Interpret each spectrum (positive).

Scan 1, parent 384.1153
m/z 136.0619, 5 C5H6N5+ protonated adenine; 162.0776, 11 C7H8N5+; 184.0735, 11; 234.0623, 8 C9H8N5O3+; 252.0727, 100 C9H10N5O4+ (piece *n1cnc2c(NC(CC(=O)O)C(=O)O)ncnc21); 384.1150, 21 C14H18N5O8+ (precursor)
Call: Neutral formula C14H17N5O8 ([M+H]+); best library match S-N6-succinyladenosine, SMILES C1(O)C(CO)OC(n2cnc3c(NC(CC(=O)O)C(=O)O)ncnc32)C1O. Retention time: 0.6 min.

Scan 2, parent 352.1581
m/z 120.0809, 7 C8H10N+; 132.0116, 12 C4H6NO2S+; 175.0580, 34 C11H11S+; 175.1117, 9 C12H15O+; 189.1265, 5; 203.1433, 14 C14H19O+; 213.1275, 17 C15H17O+; 215.1438, 14 C15H19O+; 217.1057, 11 C14H17S+; 245.1004, 14 C15H17OS+; 247.1150, 20 C15H19OS+; 289.1263, 7 C17H21O2S+ (CH5NO2 lost); 334.1475, 43 C18H24NO3S+ (H2O lost); 352.1570, 100 C18H26NO4S+ (precursor)
Call: Formula only (level 4): C18H25NO4S, [M+H]+. Retention time: 3.2 min.

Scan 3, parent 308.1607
m/z 145.0284, 18 C9H5O2+; 177.0547, 100 C10H9O3+; 291.1342, 17 C15H19N2O4+ (NH3 lost)
Call: Ion C15H22N3O4+, likely [M+H]+ of C15H21N3O4; structure open. (p = 0.91). Retention time: 2.7 min.
Ranked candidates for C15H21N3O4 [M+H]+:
- COc1cc(C=CC(=O)NCCCCNC(N)=O)ccc1O: 0.35
- other: 0.65

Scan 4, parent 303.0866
m/z 91.9229, 4; 167.0346, 7 C8H7O4+; 225.0546, 8 C14H9O3+ (C2H6O3 lost); 240.8726, 5; 243.0650, 8 C14H11O4+ (C2H4O2 lost); 253.0496, 16 C15H9O4+ (CH6O2 lost); 257.0810, 19 C15H13O4+ (CH2O2 lost); 259.0598, 42 C14H11O5+ (C2H4O lost); 260.0687, 6 C14H12O5+•; 273.0758, 7 C15H13O5+ (CH2O lost); 275.0930, 6; 285.0751, 44 C16H13O5+ (H2O lost); 303.0866, 100 C16H15O6+ (precursor)
Call: Ion formula C16H15O6+; adduct and structure open. (p = 1.00). Retention time: 2.8 min.

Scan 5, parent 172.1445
m/z 72.0811, 4; 113.0710, 21 C5H9N2O+ (C3H9N lost); 155.1180, 100 C8H15N2O+ (NH3 lost); 172.1447, 28 C8H18N3O+ (precursor)
Call: Ion C8H18N3O+, likely [M+H]+ of C8H17N3O; structure open. (p = 0.99). Retention time: 0.4 min.

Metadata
Source given for the study: environmental samples
Acquired on: Q Exactive
Sample: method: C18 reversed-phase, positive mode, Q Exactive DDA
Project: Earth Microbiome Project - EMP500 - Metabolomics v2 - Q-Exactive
